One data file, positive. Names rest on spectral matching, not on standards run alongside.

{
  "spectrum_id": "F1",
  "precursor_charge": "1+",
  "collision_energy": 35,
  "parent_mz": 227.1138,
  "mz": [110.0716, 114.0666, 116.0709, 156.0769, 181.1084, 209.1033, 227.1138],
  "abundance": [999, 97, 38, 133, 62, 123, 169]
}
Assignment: Ion C9H15N4O3+, likely [M+H]+ of C9H14N4O3; structure open. Likely class: Carboxylic acids and derivatives. Retention 276 s.
Peaks: 110.0716 C5H8N3+; 114.0666 C4H8N3O+; 156.0769 C6H10N3O2+; 181.1084 C8H13N4O+; 209.1033 C9H13N4O2+; 227.1138 C9H15N4O3+ (precursor)
Possible structures for C9H14N4O3 [M+H]+ (probability): 0.26 Alanylhistidine, CC(N)C(=O)NC(Cc1cnc[nH]1)C(=O)O; 0.04 CC(NC(=O)C(N)Cc1cnc[nH]1)C(=O)O; 0.03 Carnosine, NCCC(=O)NC(Cc1cnc[nH]1)C(=O)O; 0.67 something else

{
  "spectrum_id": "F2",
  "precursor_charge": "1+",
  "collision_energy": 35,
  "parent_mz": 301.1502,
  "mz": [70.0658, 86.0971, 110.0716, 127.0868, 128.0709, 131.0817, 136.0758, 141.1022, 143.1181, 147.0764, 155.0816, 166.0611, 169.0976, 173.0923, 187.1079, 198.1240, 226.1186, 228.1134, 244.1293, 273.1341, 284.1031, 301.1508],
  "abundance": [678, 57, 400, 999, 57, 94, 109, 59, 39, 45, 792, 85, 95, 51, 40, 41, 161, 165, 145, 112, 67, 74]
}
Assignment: Ion C12H21N4O5+, likely [M+H]+ of C12H20N4O5; structure open. Retention 274 s.
Peaks: 70.0658 C4H8N+; 86.0971 C5H12N+; 110.0716 C5H8N3+; 127.0868 C6H11N2O+; 128.0709 C6H10NO2+; 131.0817 C5H11N2O2+; 136.0758 C8H10NO+; 141.1022 C7H13N2O+; 147.0764 C5H11N2O3+; 155.0816 C7H11N2O2+; 166.0611 C7H8N3O2+; 169.0976 C8H13N2O2+; 173.0923 C7H13N2O3+; 187.1079 C8H15N2O3+; 198.1240 C9H16N3O2+; 226.1186 C10H16N3O3+; 244.1293 C10H18N3O4+; 301.1508 C12H21N4O5+ (precursor)
Possible structures for C12H20N4O5 [M+H]+ (probability): 0.11 CC(NC(=O)C1CCCN1C(=O)CN)C(=O)NCC(=O)O (in silico); 0.89 something else

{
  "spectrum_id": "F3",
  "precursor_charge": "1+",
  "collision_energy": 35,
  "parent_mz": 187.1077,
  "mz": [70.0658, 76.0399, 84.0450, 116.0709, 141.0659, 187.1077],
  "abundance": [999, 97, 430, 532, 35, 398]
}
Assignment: The ion is C8H15N2O3+. May be an in-source fragment. Retention 270 s.
Peaks: 70.0658 C4H8N+; 76.0399 C2H6NO2+; 84.0450 C4H6NO+; 116.0709 C5H10NO2+; 187.1077 C8H15N2O3+ (precursor)

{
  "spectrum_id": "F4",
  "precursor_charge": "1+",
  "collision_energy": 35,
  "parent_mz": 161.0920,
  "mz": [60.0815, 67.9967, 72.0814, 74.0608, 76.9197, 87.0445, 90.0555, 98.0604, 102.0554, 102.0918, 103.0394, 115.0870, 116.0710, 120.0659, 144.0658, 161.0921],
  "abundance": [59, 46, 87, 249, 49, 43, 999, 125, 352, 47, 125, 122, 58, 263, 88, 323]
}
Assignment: The ion is C6H13N2O3+. Retention 270 s.
Peaks: 60.0815 C3H10N+; 72.0814 C4H10N+; 74.0608 C3H8NO+; 87.0445 C4H7O2+; 90.0555 C3H8NO2+; 98.0604 C5H8NO+; 102.0554 C4H8NO2+; 102.0918 C5H12NO+; 103.0394 C4H7O3+; 115.0870 C5H11N2O+; 116.0710 C5H10NO2+; 120.0659 C4H10NO3+; 144.0658 C6H10NO3+; 161.0921 C6H13N2O3+ (precursor)

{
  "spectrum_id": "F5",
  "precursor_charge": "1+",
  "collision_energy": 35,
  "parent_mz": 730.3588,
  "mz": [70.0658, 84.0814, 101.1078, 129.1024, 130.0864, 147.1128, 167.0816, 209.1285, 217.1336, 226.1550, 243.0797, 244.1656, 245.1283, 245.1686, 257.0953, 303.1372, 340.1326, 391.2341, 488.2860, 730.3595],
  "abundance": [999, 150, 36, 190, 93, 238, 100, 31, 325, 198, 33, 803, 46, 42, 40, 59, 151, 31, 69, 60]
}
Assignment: Ion C35H52N7O8S+, likely [M+H]+ of C35H51N7O8S; structure open. Likely class: Carboxylic acids and derivatives. Retention 273 s.
Peaks: 70.0658 C4H8N+; 84.0814 C5H10N+; 129.1024 C6H13N2O+; 130.0864 C6H12NO2+; 147.1128 C6H15N2O2+; 167.0816 C8H11N2O2+; 217.1336 C13H17N2O+; 226.1550 C11H20N3O2+; 244.1656 C11H22N3O3+; 245.1283 C14H17N2O2+; 730.3595 C35H52N7O8S+ (precursor)

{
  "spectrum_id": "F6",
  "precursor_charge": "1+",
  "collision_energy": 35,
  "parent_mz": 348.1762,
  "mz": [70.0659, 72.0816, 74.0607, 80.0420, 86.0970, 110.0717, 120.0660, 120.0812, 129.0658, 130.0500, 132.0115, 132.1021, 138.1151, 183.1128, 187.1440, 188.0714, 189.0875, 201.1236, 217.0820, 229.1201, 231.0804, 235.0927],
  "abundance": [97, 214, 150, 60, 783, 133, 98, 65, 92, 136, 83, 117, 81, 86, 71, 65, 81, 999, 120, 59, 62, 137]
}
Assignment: Ion C14H26N3O7+, likely [M+H]+ of C14H25N3O7; structure open. Retention 274 s.
Peaks: 70.0659 C4H8N+; 72.0816 C4H10N+; 74.0607 C3H8NO+; 86.0970 C5H12N+; 110.0717 C5H8N3+; 120.0660 C4H10NO3+; 120.0812 C8H10N+; 129.0658 C5H9N2O2+; 130.0500 C5H8NO3+; 132.1021 C6H14NO2+; 183.1128 C9H15N2O2+; 187.1440 C9H19N2O2+; 188.0714 C11H10NO2+; 189.0875 C7H13N2O4+; 201.1236 C9H17N2O3+; 217.0820 C8H13N2O5+; 235.0927 C8H15N2O6+

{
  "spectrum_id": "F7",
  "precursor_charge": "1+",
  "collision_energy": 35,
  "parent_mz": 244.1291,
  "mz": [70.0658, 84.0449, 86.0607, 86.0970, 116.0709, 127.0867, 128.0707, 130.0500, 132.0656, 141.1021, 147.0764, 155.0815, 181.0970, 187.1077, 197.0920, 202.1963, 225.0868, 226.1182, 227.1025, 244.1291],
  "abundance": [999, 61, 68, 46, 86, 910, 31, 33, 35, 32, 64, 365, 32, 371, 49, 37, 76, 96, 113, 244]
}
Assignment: The ion is C10H18N3O4+. Likely class: Polypeptides. Retention 272 s.
Peaks: 70.0658 C4H8N+; 84.0449 C4H6NO+; 86.0607 C4H8NO+; 86.0970 C5H12N+; 116.0709 C5H10NO2+; 127.0867 C6H11N2O+; 147.0764 C5H11N2O3+; 155.0815 C7H11N2O2+; 187.1077 C8H15N2O3+; 197.0920 C9H13N2O3+; 227.1025 C10H15N2O4+; 244.1291 C10H18N3O4+ (precursor)

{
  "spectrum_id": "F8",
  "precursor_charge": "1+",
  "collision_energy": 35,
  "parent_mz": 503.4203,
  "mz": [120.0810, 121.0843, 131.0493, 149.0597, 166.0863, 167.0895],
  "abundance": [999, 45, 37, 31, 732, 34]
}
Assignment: Ion C31H55N2O3+, likely [M+NH4]+ of C31H51NO3; structure open. Likely class: Carboxylic acids and derivatives. Retention 273 s.
Peaks: 120.0810 C8H10N+; 166.0863 C9H12NO2+

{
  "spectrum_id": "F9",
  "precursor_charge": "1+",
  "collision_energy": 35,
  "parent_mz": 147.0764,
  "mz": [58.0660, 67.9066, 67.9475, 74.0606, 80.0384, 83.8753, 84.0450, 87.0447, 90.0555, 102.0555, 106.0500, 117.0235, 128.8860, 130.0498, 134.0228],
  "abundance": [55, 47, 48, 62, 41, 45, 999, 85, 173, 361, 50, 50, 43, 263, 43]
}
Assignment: The ion is C5H11N2O3+. May be an in-source fragment. Retention 277 s.
Peaks: 58.0660 C3H8N+; 74.0606 C3H8NO+; 84.0450 C4H6NO+; 87.0447 C4H7O2+; 90.0555 C3H8NO2+; 102.0555 C4H8NO2+; 106.0500 C3H8NO3+; 130.0498 C5H8NO3+

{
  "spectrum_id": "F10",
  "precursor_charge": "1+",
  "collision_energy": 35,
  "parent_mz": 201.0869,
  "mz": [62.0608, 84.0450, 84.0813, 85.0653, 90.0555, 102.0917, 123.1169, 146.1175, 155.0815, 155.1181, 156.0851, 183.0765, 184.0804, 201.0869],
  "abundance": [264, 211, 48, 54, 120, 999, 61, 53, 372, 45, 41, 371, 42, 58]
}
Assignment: The ion is C8H13N2O4+. Retention 269 s.
Peaks: 62.0608 C2H8NO+; 84.0450 C4H6NO+; 84.0813 C5H10N+; 85.0653 C5H9O+; 90.0555 C3H8NO2+; 102.0917 C5H12NO+; 155.0815 C7H11N2O2+; 183.0765 C8H11N2O3+; 201.0869 C8H13N2O4+ (precursor)

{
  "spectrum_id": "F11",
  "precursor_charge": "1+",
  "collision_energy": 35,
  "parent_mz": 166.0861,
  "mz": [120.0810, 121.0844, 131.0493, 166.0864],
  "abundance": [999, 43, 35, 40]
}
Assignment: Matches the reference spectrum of Phenylalanine. Formula C9H11NO2, ion [M+H]+, structure c1ccccc1CC(N)C(=O)O. Possibly an in-source product of F8. Retention 276 s.
Peaks: 120.0810 C8H10N+; 131.0493 C9H7O+; 166.0864 C9H12NO2+ (precursor)

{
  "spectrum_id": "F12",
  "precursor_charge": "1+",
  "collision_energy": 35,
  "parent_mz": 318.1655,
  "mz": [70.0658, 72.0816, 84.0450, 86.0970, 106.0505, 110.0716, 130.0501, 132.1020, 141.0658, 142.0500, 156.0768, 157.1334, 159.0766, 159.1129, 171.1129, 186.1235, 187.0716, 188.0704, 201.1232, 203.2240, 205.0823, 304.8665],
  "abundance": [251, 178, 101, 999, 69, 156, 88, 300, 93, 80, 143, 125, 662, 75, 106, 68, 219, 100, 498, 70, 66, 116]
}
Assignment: Ion C13H24N3O6+, likely [M+H]+ of C13H23N3O6; structure open. Retention 274 s.
Peaks: 70.0658 C4H8N+; 72.0816 C4H10N+; 84.0450 C4H6NO+; 86.0970 C5H12N+; 106.0505 C3H8NO3+; 110.0716 C5H8N3+; 130.0501 C5H8NO3+; 132.1020 C6H14NO2+; 141.0658 C6H9N2O2+; 142.0500 C6H8NO3+; 156.0768 C6H10N3O2+; 157.1334 C8H17N2O+; 159.0766 C6H11N2O3+; 159.1129 C7H15N2O2+; 171.1129 C8H15N2O2+; 186.1235 C8H16N3O2+; 187.0716 C7H11N2O4+; 188.0704 C11H10NO2+; 201.1232 C9H17N2O3+; 205.0823 C7H13N2O5+

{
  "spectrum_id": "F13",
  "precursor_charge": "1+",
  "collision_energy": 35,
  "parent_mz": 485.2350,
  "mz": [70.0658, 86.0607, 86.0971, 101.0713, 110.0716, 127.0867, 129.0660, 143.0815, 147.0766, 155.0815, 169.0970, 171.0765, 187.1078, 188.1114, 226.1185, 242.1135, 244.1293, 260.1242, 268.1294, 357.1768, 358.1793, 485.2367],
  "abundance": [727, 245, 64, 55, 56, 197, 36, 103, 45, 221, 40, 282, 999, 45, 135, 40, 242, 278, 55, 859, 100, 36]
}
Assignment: Ion C20H33N6O8+, likely [M+H]+ of C20H32N6O8; structure open. Likely class: Polypeptides. Retention 277 s.
Peaks: 70.0658 C4H8N+; 86.0607 C4H8NO+; 86.0971 C5H12N+; 101.0713 C4H9N2O+; 110.0716 C5H8N3+; 127.0867 C6H11N2O+; 143.0815 C6H11N2O2+; 147.0766 C5H11N2O3+; 155.0815 C7H11N2O2+; 169.0970 C8H13N2O2+; 171.0765 C7H11N2O3+; 187.1078 C8H15N2O3+; 226.1185 C10H16N3O3+; 242.1135 C10H16N3O4+; 244.1293 C10H18N3O4+; 260.1242 C10H18N3O5+; 268.1294 C12H18N3O4+; 357.1768 C15H25N4O6+; 485.2367 C20H33N6O8+ (precursor)

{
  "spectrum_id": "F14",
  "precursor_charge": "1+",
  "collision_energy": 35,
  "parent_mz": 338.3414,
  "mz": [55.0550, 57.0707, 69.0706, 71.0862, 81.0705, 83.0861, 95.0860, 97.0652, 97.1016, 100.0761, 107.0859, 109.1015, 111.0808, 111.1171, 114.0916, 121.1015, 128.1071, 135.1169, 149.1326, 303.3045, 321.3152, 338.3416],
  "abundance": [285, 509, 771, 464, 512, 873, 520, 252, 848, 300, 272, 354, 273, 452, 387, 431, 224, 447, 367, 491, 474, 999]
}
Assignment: The ion is C22H44NO+. Likely class: Fatty Acyls. Retention 267 s.
Peaks: 55.0550 C4H7+; 57.0707 C4H9+; 69.0706 C5H9+; 71.0862 C5H11+; 81.0705 C6H9+; 83.0861 C6H11+; 95.0860 C7H11+; 97.0652 C6H9O+; 97.1016 C7H13+; 100.0761 C5H10NO+; 107.0859 C8H11+; 109.1015 C8H13+; 111.0808 C7H11O+; 111.1171 C8H15+; 114.0916 C6H12NO+; 121.1015 C9H13+; 128.1071 C7H14NO+; 135.1169 C10H15+; 149.1326 C11H17+; 303.3045 C22H39+; 321.3152 C22H41O+; 338.3416 C22H44NO+ (precursor)

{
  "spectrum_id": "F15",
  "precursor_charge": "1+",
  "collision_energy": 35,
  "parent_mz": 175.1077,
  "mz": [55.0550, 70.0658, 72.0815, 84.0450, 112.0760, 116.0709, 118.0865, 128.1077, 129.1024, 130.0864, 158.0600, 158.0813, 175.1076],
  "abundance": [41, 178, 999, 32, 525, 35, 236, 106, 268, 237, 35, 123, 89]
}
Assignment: Level 3: C7H14N2O3 | [M+H]+ | Gly-Val or isomer | CC(C)C(N=C(O)CN)C(=O)O. Retention 271 s.
Peaks: 55.0550 C4H7+; 70.0658 C4H8N+; 72.0815 C4H10N+; 84.0450 C4H6NO+; 116.0709 C5H10NO2+; 118.0865 C5H12NO2+; 129.1024 C6H13N2O+; 130.0864 C6H12NO2+; 175.1076 C7H15N2O3+ (precursor)

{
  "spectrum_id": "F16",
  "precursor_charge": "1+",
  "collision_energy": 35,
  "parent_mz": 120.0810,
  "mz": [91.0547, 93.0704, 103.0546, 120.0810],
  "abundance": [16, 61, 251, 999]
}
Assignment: The ion is C8H10N+. May be an in-source fragment. Retention 270 s.
Peaks: 91.0547 C7H7+; 93.0704 C7H9+; 103.0546 C8H7+; 120.0810 C8H10N+ (precursor)

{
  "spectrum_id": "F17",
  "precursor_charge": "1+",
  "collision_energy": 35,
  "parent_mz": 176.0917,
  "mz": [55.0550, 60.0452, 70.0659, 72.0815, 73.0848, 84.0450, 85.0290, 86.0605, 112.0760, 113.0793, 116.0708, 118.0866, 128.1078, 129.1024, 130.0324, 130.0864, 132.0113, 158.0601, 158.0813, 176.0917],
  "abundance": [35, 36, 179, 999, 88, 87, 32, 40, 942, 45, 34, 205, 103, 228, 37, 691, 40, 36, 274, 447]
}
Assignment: Ion C7H14NO4+, likely [M+H]+ of C7H13NO4; structure open. Retention 272 s.
Peaks: 70.0659 C4H8N+; 72.0815 C4H10N+; 84.0450 C4H6NO+; 86.0605 C4H8NO+; 112.0760 C6H10NO+; 118.0866 C5H12NO2+; 130.0864 C6H12NO2+; 158.0813 C7H12NO3+; 176.0917 C7H14NO4+ (precursor)

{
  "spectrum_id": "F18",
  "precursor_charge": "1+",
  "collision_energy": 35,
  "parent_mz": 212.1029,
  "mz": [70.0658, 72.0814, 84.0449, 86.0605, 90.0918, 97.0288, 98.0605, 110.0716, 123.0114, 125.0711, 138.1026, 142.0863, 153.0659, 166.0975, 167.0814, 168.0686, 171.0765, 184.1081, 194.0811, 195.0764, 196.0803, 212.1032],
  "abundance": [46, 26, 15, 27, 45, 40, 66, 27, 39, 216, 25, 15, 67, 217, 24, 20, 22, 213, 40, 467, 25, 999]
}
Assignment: No annotation. Retention 266 s.

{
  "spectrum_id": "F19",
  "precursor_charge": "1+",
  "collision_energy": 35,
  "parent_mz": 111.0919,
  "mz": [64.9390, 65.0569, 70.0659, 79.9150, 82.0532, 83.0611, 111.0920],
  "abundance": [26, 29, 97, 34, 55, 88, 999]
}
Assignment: The ion is C6H11N2+. Retention 267 s.
Peaks: 70.0659 C4H8N+; 83.0611 C4H7N2+; 111.0920 C6H11N2+ (precursor)

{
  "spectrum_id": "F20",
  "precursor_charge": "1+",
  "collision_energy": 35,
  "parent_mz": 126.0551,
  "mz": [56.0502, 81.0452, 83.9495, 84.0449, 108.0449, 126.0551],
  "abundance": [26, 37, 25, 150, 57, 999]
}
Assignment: The ion is C6H8NO2+. Retention 267 s.
Peaks: 56.0502 C3H6N+; 84.0449 C4H6NO+; 108.0449 C6H6NO+; 126.0551 C6H8NO2+ (precursor)
Possible structures for C6H7NO2 [M+H]+ (probability): 0.15 6-methyl-1H-pyridine-2,4-dione, CC1=CC(=O)CC(=O)N1; 0.85 something else

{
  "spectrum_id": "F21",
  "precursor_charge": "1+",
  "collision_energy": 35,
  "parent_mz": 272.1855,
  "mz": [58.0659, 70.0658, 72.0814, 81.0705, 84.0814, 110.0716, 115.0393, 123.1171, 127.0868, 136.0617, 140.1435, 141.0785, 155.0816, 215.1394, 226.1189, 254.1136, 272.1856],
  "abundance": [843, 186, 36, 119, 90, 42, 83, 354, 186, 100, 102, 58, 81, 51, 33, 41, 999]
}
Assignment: Ion C14H26NO4+, likely [M+H]+ of C14H25NO4; structure open. Retention 271 s.
Peaks: 58.0659 C3H8N+; 70.0658 C4H8N+; 72.0814 C4H10N+; 81.0705 C6H9+; 84.0814 C5H10N+; 115.0393 C5H7O3+; 123.1171 C9H15+; 136.0617 C4H10NO4+; 140.1435 C9H18N+; 272.1856 C14H26NO4+ (precursor)
Possible structures for C14H25NO4 [M+H]+ (probability): 0.41 CC1(C)CC(OC(=O)CCCC(=O)O)CC(C)(C)N1; 0.22 COC(=O)CCC(=O)OC1CC(C)(C)NC(C)(C)C1; 0.06 CC(CC(=O)OC1CC(C)(C)NC(C)(C)C1)C(=O)O; 0.31 something else

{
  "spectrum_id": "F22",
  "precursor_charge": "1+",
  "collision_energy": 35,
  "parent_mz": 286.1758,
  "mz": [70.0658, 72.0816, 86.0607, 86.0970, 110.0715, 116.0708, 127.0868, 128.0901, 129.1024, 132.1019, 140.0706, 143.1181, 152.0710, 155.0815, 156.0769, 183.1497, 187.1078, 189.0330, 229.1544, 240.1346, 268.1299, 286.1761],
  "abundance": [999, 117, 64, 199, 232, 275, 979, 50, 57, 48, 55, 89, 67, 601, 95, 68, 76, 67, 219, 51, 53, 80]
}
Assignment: Ion C13H24N3O4+, likely [M+H]+ of C13H23N3O4; structure open. Retention 268 s.
Peaks: 70.0658 C4H8N+; 72.0816 C4H10N+; 86.0607 C4H8NO+; 86.0970 C5H12N+; 110.0715 C5H8N3+; 116.0708 C5H10NO2+; 127.0868 C6H11N2O+; 129.1024 C6H13N2O+; 132.1019 C6H14NO2+; 140.0706 C7H10NO2+; 143.1181 C7H15N2O+; 152.0710 C8H10NO2+; 155.0815 C7H11N2O2+; 156.0769 C6H10N3O2+; 183.1497 C10H19N2O+; 187.1078 C8H15N2O3+; 229.1544 C11H21N2O3+; 240.1346 C11H18N3O3+; 286.1761 C13H24N3O4+ (precursor)
Possible structures for C13H23N3O4 [M+H]+ (probability): 0.15 Gly-Pro-Ile, CCC(C)C(NC(=O)C1CCCN1C(=O)CN)C(=O)O; 0.10 Gly-Pro-Leu, CC(C)CC(NC(=O)C1CCCN1C(=O)CN)C(=O)O; 0.75 something else

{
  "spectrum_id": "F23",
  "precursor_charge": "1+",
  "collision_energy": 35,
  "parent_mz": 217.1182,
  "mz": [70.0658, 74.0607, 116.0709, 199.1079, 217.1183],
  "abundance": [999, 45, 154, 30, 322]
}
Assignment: The ion is C9H17N2O4+. Retention 270 s.
Peaks: 70.0658 C4H8N+; 74.0607 C3H8NO+; 116.0709 C5H10NO2+; 217.1183 C9H17N2O4+ (precursor)

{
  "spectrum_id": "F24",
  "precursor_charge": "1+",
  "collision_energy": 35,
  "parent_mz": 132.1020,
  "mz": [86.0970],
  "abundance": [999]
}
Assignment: Ion C6H14NO2+, likely [M+H]+ of C6H13NO2; structure open. Retention 275 s.
Peaks: 86.0970 C5H12N+
Possible structures for C6H13NO2 [M+H]+ (probability): 0.10 2-(propylamino)propanoic acid, CCCNC(C)C(=O)O; 0.09 Leucine, CC(C)CC(N)C(=O)O; 0.81 something else

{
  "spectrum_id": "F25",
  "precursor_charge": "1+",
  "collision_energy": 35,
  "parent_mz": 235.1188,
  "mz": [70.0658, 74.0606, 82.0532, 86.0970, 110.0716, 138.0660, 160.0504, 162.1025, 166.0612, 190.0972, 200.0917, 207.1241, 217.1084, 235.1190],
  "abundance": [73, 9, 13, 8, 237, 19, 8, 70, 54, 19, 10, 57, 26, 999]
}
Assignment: Level 2: Cyclo(his-pro) | C11H14N4O2 | [M+H]+ | O=C1NC(Cc2cnc[nH]2)C(=O)N2CCCC12. Retention 270 s.
Peaks: 70.0658 C4H8N+; 110.0716 C5H8N3+; 138.0660 C6H8N3O+; 162.1025 C9H12N3+; 166.0612 C7H8N3O2+; 190.0972 C10H12N3O+; 207.1241 C10H15N4O+; 217.1084 C11H13N4O+; 235.1190 C11H15N4O2+ (precursor)

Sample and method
Organism: Bacteroides thetaiotaomicron
MS platform: Thermo Q-Exactive HF
Study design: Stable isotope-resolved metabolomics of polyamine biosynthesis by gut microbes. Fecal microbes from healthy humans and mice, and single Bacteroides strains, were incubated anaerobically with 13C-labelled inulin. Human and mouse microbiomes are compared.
Run details: treatment: 13C-labelled inulin tracer; method: HILIC-HRMS; time: 24 h; strain: ATCC 29148; material: microbial cells
Title: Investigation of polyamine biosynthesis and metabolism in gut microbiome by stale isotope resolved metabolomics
